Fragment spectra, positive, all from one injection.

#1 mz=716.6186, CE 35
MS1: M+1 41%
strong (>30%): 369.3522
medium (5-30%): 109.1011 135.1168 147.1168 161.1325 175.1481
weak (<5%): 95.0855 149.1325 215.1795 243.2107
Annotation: C45H82NO5+ fits the precursor and fragments; [M+NH4]+ of C45H78O5. Structure not assigned. Eluted at 8.5 min.
Peaks: m/z 369.3522 C27H45+; m/z 175.1481 C13H19+; m/z 161.1325 C12H17+; m/z 147.1168 C11H15+; m/z 135.1168 C10H15+; m/z 109.1011 C8H13+; m/z 95.0855 C7H11+

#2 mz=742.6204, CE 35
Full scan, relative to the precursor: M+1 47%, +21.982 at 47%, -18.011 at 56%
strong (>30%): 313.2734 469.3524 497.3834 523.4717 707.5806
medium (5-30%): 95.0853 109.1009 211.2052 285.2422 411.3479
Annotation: Ion C43H84NO8+, likely [M+NH4]+ of C43H80O8; structure open. Class: Glycerolipids. Eluted at 8.2 min.
Peaks: m/z 707.5806 C43H79O7+; m/z 523.4717 C33H63O4+; m/z 497.3834 C29H53O6+; m/z 469.3524 C27H49O6+; m/z 411.3479 C25H47O4+; m/z 313.2734 C19H37O3+; m/z 285.2422 C17H33O3+; m/z 211.2052 C14H27O+; m/z 109.1009 C8H13+; m/z 95.0853 C7H11+

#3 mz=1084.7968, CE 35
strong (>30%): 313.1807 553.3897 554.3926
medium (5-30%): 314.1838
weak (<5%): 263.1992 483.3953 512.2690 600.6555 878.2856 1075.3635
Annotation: Unassigned. Eluted at 5.7 min.

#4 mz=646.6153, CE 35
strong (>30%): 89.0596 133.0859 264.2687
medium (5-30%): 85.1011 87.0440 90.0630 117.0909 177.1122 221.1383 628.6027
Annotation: [M+H]+ of Cer 18:1;O2/24:2, C42H79NO3 (rule-based lipid annotation). Double-bond positions are not determined. Eluted at 6.8 min.
Peaks: m/z 628.6027 C42H78NO2+; m/z 264.2687 C18H34N+; m/z 117.0909 C6H13O2+; m/z 87.0440 C4H7O2+; m/z 85.1011 C6H13+

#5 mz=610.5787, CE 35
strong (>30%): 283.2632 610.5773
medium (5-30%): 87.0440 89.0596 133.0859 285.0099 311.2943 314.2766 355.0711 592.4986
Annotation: Ion formula C38H76NO4+; adduct and structure open. Eluted at 6.8 min.
Peaks: m/z 610.5773 C38H76NO4+ precursor; m/z 311.2943 C20H39O2+; m/z 283.2632 C18H35O2+; m/z 87.0440 C4H7O2+

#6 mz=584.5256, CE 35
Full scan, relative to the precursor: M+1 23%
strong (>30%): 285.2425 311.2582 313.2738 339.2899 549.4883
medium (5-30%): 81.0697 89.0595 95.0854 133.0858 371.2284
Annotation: Fragments are those of a diacylglycerol. Mass fits DG 32:1, C35H66O5, as [M+NH4]+. Eluted at 8.4 min.
Peaks: m/z 549.4883 C35H65O4+; m/z 339.2899 C21H39O3+; m/z 313.2738 C19H37O3+; m/z 311.2582 C19H35O3+; m/z 285.2425 C17H33O3+; m/z 95.0854 C7H11+; m/z 81.0697 C6H9+

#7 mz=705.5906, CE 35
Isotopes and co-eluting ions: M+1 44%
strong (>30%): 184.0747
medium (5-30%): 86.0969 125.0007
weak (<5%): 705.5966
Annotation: Ion formula C39H82N2O6P+; adduct and structure open. Eluted at 6.8 min.
Peaks: m/z 705.5966 C39H82N2O6P+ precursor; m/z 184.0747 C12H10NO+; m/z 125.0007 C2H6O4P+; m/z 86.0969 C5H12N+

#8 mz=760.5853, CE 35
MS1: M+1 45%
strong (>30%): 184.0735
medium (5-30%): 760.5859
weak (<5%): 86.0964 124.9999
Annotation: Ion C42H83NO8P+, likely [M+H]+ of C42H82NO8P; structure open. Eluted at 7.4 min.
Peaks: m/z 760.5859 C42H83NO8P+ precursor; m/z 184.0735 C5H15NO4P+; m/z 124.9999 C2H6O4P+; m/z 86.0964 C5H12N+

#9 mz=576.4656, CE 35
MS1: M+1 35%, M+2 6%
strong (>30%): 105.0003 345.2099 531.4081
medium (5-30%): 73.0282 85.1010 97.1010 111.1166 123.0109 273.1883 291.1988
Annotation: Ion C32H66NO5S+, likely [M+NH4]+ of C32H62O5S; structure open. Class: Carboxylic acids and derivatives. Eluted at 5.7 min.
Peaks: m/z 531.4081 C30H59O5S+; m/z 291.1988 C15H31O3S+; m/z 273.1883 C15H29O2S+; m/z 123.0109 C3H7O3S+; m/z 111.1166 C8H15+; m/z 105.0003 C3H5O2S+; m/z 97.1010 C7H13+; m/z 85.1010 C6H13+; m/z 73.0282 C3H5O2+

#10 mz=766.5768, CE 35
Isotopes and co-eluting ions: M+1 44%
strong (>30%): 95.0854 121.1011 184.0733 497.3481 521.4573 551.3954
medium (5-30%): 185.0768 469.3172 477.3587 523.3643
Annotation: Lipid: PC O-36:5 (C44H80NO7P, [M+H]+). Eluted at 6.9 min.
Peaks: m/z 521.4573 C33H61O4+; m/z 184.0733 C5H15NO4P+; m/z 95.0854 C7H11+

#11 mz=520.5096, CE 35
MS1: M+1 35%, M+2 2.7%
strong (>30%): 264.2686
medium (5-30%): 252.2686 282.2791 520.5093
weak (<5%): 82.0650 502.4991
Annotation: Ion formula C34H66NO2+; adduct and structure open. Eluted at 7.7 min.
Peaks: m/z 520.5093 C34H66NO2+ precursor; m/z 282.2791 C18H36NO+; m/z 264.2686 C18H34N+; m/z 252.2686 C17H34N+

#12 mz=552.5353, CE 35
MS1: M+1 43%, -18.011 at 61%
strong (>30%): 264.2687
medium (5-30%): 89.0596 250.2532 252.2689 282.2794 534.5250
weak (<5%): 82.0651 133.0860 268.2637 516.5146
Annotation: Fragments are those of a ceramide. Mass fits Cer 18:1;O2/17:0, C35H69NO3, as [M+H]+. Eluted at 8.2 min.
Peaks: m/z 534.5250 C35H68NO2+; m/z 516.5146 C35H66NO+; m/z 282.2794 C18H36NO+; m/z 264.2687 C18H34N+; m/z 252.2689 C17H34N+; m/z 250.2532 C17H32N+

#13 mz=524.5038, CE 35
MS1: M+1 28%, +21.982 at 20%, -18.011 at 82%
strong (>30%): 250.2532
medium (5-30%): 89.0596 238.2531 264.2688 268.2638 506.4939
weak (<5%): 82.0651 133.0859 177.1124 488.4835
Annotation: Ion C33H66NO3+, likely [M+H]+ of C33H65NO3; structure open. Eluted at 7.3 min.
Peaks: m/z 506.4939 C33H64NO2+; m/z 268.2638 C17H34NO+; m/z 264.2688 C18H34N+; m/z 250.2532 C17H32N+; m/z 238.2531 C16H32N+

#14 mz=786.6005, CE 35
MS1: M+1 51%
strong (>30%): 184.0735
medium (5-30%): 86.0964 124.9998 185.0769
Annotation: Ion formula C44H85NO8P+; adduct and structure open. Class: Glycerophospholipids. Eluted at 7.6 min.
Peaks: m/z 184.0735 C5H15NO4P+; m/z 124.9998 C2H6O4P+; m/z 86.0964 C5H12N+

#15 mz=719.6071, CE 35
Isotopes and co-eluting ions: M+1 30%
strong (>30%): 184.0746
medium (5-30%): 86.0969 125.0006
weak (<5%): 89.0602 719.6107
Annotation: sphingomyelin; SM 35:0;O2; C40H83N2O6P; [M+H]+. Sum composition; the individual chains are not resolved. Eluted at 7.3 min.
Peaks: m/z 719.6107 C40H84N2O6P+ precursor; m/z 184.0746 C12H10NO+; m/z 125.0006 C2H6O4P+; m/z 86.0969 C5H12N+

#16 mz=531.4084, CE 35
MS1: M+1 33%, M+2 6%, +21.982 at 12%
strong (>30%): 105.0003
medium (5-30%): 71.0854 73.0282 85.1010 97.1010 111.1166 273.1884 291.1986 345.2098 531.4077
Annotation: Ion formula C30H59O5S+; adduct and structure open. Eluted at 5.7 min.
Peaks: m/z 531.4077 C30H59O5S+ precursor; m/z 345.2098 C18H33O4S+; m/z 291.1986 C15H31O3S+; m/z 273.1884 C15H29O2S+; m/z 111.1166 C8H15+; m/z 105.0003 C3H5O2S+; m/z 97.1010 C7H13+; m/z 85.1010 C6H13+; m/z 73.0282 C3H5O2+; m/z 71.0854 C5H11+

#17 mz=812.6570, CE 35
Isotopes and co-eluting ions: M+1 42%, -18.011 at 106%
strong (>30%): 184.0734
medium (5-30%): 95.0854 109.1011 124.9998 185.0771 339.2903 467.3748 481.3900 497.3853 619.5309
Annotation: Precursor ion composition C47H91NO7P+; no structure assigned. Eluted at 7.5 min.
Peaks: m/z 339.2903 C21H39O3+; m/z 184.0734 C5H15NO4P+; m/z 124.9998 C2H6O4P+; m/z 109.1011 C8H13+; m/z 95.0854 C7H11+

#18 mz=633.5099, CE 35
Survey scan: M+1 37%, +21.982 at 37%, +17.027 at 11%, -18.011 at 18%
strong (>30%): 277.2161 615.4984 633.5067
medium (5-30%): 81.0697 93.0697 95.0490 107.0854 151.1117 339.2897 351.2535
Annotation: Ion formula C39H69O6+; adduct and structure open. Class: Glycerolipids. Eluted at 6.0 min.
Peaks: m/z 633.5067 C39H69O6+ precursor; m/z 615.4984 C39H67O5+; m/z 351.2535 C21H35O4+; m/z 339.2897 C21H39O3+; m/z 277.2161 C18H29O2+; m/z 151.1117 C10H15O+; m/z 107.0854 C8H11+; m/z 95.0490 C6H7O+; m/z 93.0697 C7H9+; m/z 81.0697 C6H9+

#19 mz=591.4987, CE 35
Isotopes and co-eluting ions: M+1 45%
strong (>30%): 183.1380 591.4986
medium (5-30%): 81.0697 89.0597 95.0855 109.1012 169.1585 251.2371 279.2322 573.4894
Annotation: Tentative composition C37H67O5+. Eluted at 6.3 min.
Peaks: m/z 591.4986 C37H67O5+ precursor; m/z 573.4894 C37H65O4+; m/z 279.2322 C18H31O2+; m/z 251.2371 C17H31O+; m/z 183.1380 C11H19O2+; m/z 169.1585 C11H21O+; m/z 109.1012 C8H13+; m/z 95.0855 C7H11+; m/z 81.0697 C6H9+

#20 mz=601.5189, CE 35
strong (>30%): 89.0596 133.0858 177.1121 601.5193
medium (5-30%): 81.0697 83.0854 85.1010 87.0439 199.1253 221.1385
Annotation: Ion formula C39H69O4+; adduct and structure open. This ion alone may not settle the call. Eluted at 6.4 min.
Peaks: m/z 601.5193 C39H69O4+ precursor; m/z 87.0439 C4H7O2+; m/z 85.1010 C6H13+; m/z 83.0854 C6H11+; m/z 81.0697 C6H9+

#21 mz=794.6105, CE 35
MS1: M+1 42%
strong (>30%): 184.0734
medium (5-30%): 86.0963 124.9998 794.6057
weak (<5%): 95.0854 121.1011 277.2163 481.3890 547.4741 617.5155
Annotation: Level 3: PC O-38:5 | C46H84NO7P | [M+H]+. Eluted at 7.2 min.
Peaks: m/z 794.6057 C46H85NO7P+ precursor; m/z 547.4741 C35H63O4+; m/z 184.0734 C5H15NO4P+; m/z 124.9998 C2H6O4P+; m/z 95.0854 C7H11+; m/z 86.0963 C5H12N+

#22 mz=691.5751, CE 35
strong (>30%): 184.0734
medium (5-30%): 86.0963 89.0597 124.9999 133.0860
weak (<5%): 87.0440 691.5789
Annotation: Ion C38H80N2O6P+, likely [M+H]+ of C38H79N2O6P; structure open. Eluted at 6.3 min.
Peaks: m/z 691.5789 C38H80N2O6P+ precursor; m/z 184.0734 C5H15NO4P+; m/z 124.9999 C2H6O4P+; m/z 86.0963 C5H12N+

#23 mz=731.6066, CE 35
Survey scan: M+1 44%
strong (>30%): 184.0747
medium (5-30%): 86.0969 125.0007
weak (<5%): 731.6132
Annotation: Ion formula C41H84N2O6P+; adduct and structure open. Eluted at 7.4 min.
Peaks: m/z 731.6132 C41H84N2O6P+ precursor; m/z 184.0747 C12H10NO+; m/z 86.0969 C5H12N+

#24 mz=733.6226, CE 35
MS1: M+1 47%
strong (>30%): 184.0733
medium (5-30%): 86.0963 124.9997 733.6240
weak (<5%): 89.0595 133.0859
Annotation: Fragments are those of a sphingomyelin. Mass fits SM 36:0;O2, C41H85N2O6P, as [M+H]+. Eluted at 7.8 min.
Peaks: m/z 733.6240 C41H86N2O6P+ precursor; m/z 184.0733 C5H15NO4P+; m/z 124.9997 C2H6O4P+; m/z 86.0963 C5H12N+

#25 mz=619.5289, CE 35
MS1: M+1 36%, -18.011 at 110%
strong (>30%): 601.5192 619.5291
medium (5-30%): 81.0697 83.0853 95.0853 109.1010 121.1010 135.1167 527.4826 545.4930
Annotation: Ion formula C39H71O5+; adduct and structure open. Eluted at 6.4 min.
Peaks: m/z 619.5291 C39H71O5+ precursor; m/z 601.5192 C39H69O4+; m/z 545.4930 C36H65O3+; m/z 527.4826 C36H63O2+; m/z 135.1167 C10H15+; m/z 109.1010 C8H13+; m/z 95.0853 C7H11+; m/z 83.0853 C6H11+; m/z 81.0697 C6H9+

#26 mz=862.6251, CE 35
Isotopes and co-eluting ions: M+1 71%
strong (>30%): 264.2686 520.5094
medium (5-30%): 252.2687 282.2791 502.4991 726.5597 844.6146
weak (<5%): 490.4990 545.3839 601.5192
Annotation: [M+H]+ of Hex2Cer 18:1;O2/16:0, C46H87NO13; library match, given at the level the spectrum supports. Class: dihexosylceramide. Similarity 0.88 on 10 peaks. Eluted at 6.4 min.
Peaks: m/z 844.6146 C46H86NO12+; m/z 520.5094 C34H66NO2+; m/z 502.4991 C34H64NO+; m/z 490.4990 C33H64NO+; m/z 282.2791 C18H36NO+; m/z 264.2686 C18H34N+; m/z 252.2687 C17H34N+

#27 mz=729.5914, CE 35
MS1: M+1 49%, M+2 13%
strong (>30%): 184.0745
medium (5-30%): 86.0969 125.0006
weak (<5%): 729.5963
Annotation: [M+H]+ of SM 36:2;O2, C41H81N2O6P. Eluted at 6.6 min.
Peaks: m/z 729.5963 C41H82N2O6P+ precursor; m/z 184.0745 C12H10NO+; m/z 125.0006 C2H6O4P+; m/z 86.0969 C5H12N+

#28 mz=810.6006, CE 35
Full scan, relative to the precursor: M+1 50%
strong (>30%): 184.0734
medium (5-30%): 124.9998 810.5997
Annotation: Ion C46H85NO8P+, likely [M+H]+ of C46H84NO8P; structure open. Eluted at 7.5 min.
Peaks: m/z 810.5997 C46H85NO8P+ precursor; m/z 184.0734 C5H15NO4P+; m/z 124.9998 C2H6O4P+

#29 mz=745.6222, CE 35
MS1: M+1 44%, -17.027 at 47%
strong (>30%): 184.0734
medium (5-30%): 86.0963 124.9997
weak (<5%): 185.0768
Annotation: Fragments are those of a sphingomyelin. Mass fits SM 37:1;O2, C42H85N2O6P, as [M+H]+. Only the total of carbons and double bonds is known. Eluted at 7.9 min.
Peaks: m/z 184.0734 C5H15NO4P+; m/z 124.9997 C2H6O4P+; m/z 86.0963 C5H12N+

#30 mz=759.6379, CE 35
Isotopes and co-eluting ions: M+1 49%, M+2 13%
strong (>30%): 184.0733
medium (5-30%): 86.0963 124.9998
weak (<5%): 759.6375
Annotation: Ion C43H88N2O6P+, likely [M+H]+ of C43H87N2O6P; structure open. Class: Sphingolipids. Eluted at 8.3 min.
Peaks: m/z 759.6375 C43H88N2O6P+ precursor; m/z 184.0733 C5H15NO4P+; m/z 124.9998 C2H6O4P+; m/z 86.0963 C5H12N+

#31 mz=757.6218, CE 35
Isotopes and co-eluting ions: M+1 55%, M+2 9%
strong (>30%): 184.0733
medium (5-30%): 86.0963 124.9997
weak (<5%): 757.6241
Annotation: [M+H]+ of SM 38:2;O2, C43H85N2O6P. Eluted at 7.6 min.
Peaks: m/z 757.6241 C43H86N2O6P+ precursor; m/z 184.0733 C5H15NO4P+; m/z 124.9997 C2H6O4P+; m/z 86.0963 C5H12N+

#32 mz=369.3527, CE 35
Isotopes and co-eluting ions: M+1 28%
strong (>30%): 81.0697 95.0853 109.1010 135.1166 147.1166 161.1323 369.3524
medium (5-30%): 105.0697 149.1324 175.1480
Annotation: Ion formula C27H45+; adduct and structure open. Eluted at 7.2 min.
Peaks: m/z 369.3524 C27H45+ precursor; m/z 175.1480 C13H19+; m/z 161.1323 C12H17+; m/z 149.1324 C11H17+; m/z 147.1166 C11H15+; m/z 135.1166 C10H15+; m/z 109.1010 C8H13+; m/z 105.0697 C8H9+; m/z 95.0853 C7H11+; m/z 81.0697 C6H9+

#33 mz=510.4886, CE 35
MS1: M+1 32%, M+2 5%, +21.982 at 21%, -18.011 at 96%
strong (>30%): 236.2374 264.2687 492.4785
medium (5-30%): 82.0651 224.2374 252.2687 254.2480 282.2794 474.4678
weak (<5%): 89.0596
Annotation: Cer 32:1;O2, C32H63NO3, [M+H]+; ceramide by its class-specific fragments. Eluted at 6.8 min.
Peaks: m/z 492.4785 C32H62NO2+; m/z 474.4678 C32H60NO+; m/z 282.2794 C18H36NO+; m/z 264.2687 C18H34N+; m/z 254.2480 C16H32NO+; m/z 252.2687 C17H34N+; m/z 236.2374 C16H30N+; m/z 224.2374 C15H30N+; m/z 82.0651 C5H8N+

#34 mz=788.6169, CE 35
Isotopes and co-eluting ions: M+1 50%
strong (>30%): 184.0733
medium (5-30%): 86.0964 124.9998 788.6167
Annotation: [M+H]+ of PC 36:1, C44H86NO8P. Eluted at 8.3 min.
Peaks: m/z 788.6167 C44H87NO8P+ precursor; m/z 184.0733 C5H15NO4P+; m/z 124.9998 C2H6O4P+; m/z 86.0964 C5H12N+

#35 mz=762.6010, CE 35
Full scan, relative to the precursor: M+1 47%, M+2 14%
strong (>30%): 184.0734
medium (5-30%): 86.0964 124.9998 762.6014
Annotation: [M+H]+ of PC 34:0, C42H84NO8P. Eluted at 8.2 min.
Peaks: m/z 762.6014 C42H85NO8P+ precursor; m/z 184.0734 C5H15NO4P+; m/z 124.9998 C2H6O4P+; m/z 86.0964 C5H12N+

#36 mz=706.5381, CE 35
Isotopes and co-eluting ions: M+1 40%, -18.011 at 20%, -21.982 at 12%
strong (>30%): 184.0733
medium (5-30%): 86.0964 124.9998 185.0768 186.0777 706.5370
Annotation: [M+H]+ of PC 30:0, C38H76NO8P (rule-based lipid annotation). Eluted at 6.4 min.
Peaks: m/z 706.5370 C38H77NO8P+ precursor; m/z 184.0733 C5H15NO4P+; m/z 124.9998 C2H6O4P+; m/z 86.0964 C5H12N+

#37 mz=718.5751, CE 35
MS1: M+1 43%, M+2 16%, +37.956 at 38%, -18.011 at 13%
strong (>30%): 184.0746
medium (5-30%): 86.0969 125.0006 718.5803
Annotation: Ion C40H81NO7P+, likely [M+H]+ of C40H80NO7P; structure open. Class: Glycerophospholipids. Eluted at 7.8 min.
Peaks: m/z 718.5803 C40H81NO7P+ precursor; m/z 184.0746 C12H10NO+; m/z 125.0006 C2H6O4P+; m/z 86.0969 C5H12N+

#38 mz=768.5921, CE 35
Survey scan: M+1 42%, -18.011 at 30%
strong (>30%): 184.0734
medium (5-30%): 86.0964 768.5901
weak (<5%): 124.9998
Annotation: Lipid: PC O-36:4 (C44H82NO7P, [M+H]+). Sum composition; the individual chains are not resolved. Eluted at 7.1 min.
Peaks: m/z 768.5901 C44H83NO7P+ precursor; m/z 184.0734 C5H15NO4P+; m/z 124.9998 C2H6O4P+; m/z 86.0964 C5H12N+

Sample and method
Organism or sample type: Homo sapiens
Mass spectrometer: Obitrap ID-X Tribrid
Study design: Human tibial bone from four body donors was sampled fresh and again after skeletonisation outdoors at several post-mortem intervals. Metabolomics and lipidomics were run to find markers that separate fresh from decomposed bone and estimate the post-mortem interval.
Run details: decomposition stage: Fresh; clinical group: deceased body donor; time: 2-10 days (fresh, pre-placement); method: reversed-phase C18, positive ESI, lipidomics; material: tibial bone
Dataset: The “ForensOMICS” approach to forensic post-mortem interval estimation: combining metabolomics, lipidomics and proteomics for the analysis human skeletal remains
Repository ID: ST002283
